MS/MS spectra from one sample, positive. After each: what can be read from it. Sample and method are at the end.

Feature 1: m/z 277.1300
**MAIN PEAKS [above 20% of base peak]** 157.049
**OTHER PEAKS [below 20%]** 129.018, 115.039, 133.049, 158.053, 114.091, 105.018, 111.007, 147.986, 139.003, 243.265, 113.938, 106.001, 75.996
Not annotated. RT = 4.4 min

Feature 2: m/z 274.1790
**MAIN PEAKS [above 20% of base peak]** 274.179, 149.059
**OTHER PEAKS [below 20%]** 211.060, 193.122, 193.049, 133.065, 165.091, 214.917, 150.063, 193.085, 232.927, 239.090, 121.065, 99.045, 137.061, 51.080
Ion formula C17H24NO2+; adduct and structure open. RT = 7.3 min

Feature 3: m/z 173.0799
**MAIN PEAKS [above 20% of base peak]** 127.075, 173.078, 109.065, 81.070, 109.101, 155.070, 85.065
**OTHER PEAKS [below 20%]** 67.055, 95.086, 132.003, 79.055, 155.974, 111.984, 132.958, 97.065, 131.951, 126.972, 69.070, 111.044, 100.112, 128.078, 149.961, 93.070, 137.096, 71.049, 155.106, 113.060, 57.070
Ion formula C8H13O4+; adduct and structure open. RT = 5.3 min

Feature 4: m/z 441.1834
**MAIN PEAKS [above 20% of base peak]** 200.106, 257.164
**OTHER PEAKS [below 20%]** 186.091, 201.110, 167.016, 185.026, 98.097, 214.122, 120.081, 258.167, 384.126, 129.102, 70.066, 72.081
Unassigned. RT = 7.4 min

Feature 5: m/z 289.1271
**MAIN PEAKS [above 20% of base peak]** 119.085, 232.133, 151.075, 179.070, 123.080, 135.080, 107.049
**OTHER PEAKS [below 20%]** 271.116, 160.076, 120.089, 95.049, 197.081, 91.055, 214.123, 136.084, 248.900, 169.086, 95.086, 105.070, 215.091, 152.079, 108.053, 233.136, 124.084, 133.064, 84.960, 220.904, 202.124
Ion C13H21O7+, likely [M+H]+ of C13H20O7; structure open. RT = 7.2 min

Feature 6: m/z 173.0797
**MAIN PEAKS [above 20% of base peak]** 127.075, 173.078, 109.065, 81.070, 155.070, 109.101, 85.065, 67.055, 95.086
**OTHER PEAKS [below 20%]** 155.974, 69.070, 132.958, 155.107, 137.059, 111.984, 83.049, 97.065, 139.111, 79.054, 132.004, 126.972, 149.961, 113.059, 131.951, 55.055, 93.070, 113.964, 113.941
No annotation. RT = 5.1 min

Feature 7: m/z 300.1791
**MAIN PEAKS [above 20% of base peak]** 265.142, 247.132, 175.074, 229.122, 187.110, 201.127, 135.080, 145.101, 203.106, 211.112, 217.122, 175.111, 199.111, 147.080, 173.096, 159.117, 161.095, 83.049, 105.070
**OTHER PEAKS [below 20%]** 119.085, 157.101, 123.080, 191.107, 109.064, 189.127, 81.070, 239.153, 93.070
Ion C15H26NO5+, likely [M+NH4]+ of C15H22O5; structure open. RT = 7.4 min

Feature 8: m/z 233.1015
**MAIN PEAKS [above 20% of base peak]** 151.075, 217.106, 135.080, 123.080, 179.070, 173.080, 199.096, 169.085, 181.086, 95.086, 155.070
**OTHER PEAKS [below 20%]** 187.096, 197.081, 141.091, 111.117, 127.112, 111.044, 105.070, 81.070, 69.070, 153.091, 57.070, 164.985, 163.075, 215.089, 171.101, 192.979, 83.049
Ion C10H17O6+, likely [M+H]+ of C10H16O6; structure open. RT = 7.3 min

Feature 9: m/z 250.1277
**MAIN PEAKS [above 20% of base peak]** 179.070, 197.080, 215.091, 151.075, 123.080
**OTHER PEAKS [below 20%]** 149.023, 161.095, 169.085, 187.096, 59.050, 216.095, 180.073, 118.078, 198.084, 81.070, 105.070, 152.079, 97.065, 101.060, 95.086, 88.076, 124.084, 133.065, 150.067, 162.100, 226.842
Ion C10H20NO6+, likely [M+NH4]+ of C10H16O6; structure open. RT = 7.4 min

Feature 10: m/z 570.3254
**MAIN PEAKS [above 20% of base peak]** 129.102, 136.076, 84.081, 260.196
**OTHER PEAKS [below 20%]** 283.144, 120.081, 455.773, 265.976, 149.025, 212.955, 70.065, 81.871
Ion C30H44N5O6+, likely [M+H]+ of C30H43N5O6; structure open. Class: Polypeptides. RT = 7.1 min.
Candidates for C30H43N5O6 [M+H]+, with the chance of each: 0.11 CC(C)CC(NC(=O)C(CCCCN)NC(=O)C(Cc1ccccc1)NC(=O)C(N)Cc1ccc(O)cc1)C(=O)O (in silico); 0.05 CCC(C)C(NC(=O)C(CCCCN)NC(=O)C(Cc1ccccc1)NC(=O)C(N)Cc1ccc(O)cc1)C(=O)O (in silico); 0.84 none of these

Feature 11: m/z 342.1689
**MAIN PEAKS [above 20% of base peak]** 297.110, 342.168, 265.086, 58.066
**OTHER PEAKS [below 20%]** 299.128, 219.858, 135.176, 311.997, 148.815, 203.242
Ion formula C20H24NO4+; adduct and structure open. Class: Aporphines. RT = 5.3 min

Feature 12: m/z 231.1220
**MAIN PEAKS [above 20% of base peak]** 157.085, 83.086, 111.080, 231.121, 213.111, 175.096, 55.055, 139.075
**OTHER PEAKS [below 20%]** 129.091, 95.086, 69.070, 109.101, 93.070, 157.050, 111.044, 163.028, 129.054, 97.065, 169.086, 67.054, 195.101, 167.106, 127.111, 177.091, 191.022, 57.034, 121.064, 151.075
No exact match. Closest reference: Suberyl glycine, O=C(O)CCCCCCC(=O)NCC(=O)O ([M+H]+ 232.1179), shifted by -0.9952 (+CH -N). Formula C11H18O5, [M+H]+. The link is tentative. RT = 7.4 min

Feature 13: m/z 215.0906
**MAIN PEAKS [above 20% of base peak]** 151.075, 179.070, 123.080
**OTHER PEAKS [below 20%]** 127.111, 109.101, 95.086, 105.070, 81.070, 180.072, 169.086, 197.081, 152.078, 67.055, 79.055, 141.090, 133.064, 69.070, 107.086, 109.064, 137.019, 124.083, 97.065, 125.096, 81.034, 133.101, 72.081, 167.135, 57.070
Ion formula C10H15O5+; adduct and structure open. May be an in-source fragment of scan 9. RT = 7.4 min

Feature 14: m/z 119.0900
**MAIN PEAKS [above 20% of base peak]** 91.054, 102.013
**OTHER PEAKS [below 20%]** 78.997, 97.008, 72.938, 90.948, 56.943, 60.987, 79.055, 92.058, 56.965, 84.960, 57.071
Not annotated. RT = 4.0 min

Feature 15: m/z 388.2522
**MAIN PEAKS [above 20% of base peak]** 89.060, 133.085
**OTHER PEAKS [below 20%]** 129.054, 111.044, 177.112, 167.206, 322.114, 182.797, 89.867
Octaethylene glycol, OCCOCCOCCOCCOCCOCCOCCOCCO or a close isomer (C16H34O9, [M+NH4]+). Class: Organooxygen compounds. RT = 5.4 min.
Candidates for C16H34O9 [M+NH4]+, with the chance of each: 0.44 Octaethylene glycol, OCCOCCOCCOCCOCCOCCOCCOCCO; 0.56 none of these

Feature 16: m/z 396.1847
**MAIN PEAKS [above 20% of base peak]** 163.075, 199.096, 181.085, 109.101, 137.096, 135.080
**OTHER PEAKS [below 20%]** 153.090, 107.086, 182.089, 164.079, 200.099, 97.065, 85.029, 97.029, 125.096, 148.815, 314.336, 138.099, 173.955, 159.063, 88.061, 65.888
Ion C16H30NO10+, likely [M+NH4]+ of C16H26O10; structure open. RT = 7.1 min

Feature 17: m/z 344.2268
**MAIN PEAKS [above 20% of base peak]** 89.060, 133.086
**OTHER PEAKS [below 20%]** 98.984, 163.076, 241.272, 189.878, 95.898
C14H30O8, seen as [M+NH4]+; assigned to heptaethylene glycol, OCCOCCOCCOCCOCCOCCOCCO. Class: Organooxygen compounds. RT = 3.9 min.
Candidates for C14H30O8 [M+NH4]+, with the chance of each: 0.92 heptaethylene glycol, OCCOCCOCCOCCOCCOCCOCCO; 0.08 none of these

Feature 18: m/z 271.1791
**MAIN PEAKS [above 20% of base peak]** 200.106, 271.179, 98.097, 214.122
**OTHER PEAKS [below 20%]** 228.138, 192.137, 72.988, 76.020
Ion formula C17H23N2O+; adduct and structure open. RT = 4.8 min

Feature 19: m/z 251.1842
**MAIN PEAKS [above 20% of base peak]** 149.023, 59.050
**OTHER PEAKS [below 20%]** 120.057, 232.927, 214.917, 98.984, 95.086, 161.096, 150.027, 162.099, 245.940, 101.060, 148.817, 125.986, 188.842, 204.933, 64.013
Unknown. RT = 6.4 min

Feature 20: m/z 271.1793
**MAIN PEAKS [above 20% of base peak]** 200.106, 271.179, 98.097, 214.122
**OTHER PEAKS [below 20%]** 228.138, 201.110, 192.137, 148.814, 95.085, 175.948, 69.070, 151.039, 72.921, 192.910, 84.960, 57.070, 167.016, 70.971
Ion formula C17H23N2O+; adduct and structure open. RT = 4.4 min

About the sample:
Organisms in the study include: Bacteria, Fungi
Instrument: Q Exactive Plus
Preparation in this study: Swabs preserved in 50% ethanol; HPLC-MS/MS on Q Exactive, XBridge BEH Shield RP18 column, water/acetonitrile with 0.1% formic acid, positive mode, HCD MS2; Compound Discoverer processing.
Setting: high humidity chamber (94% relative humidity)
Material: building material coupon swab
Project: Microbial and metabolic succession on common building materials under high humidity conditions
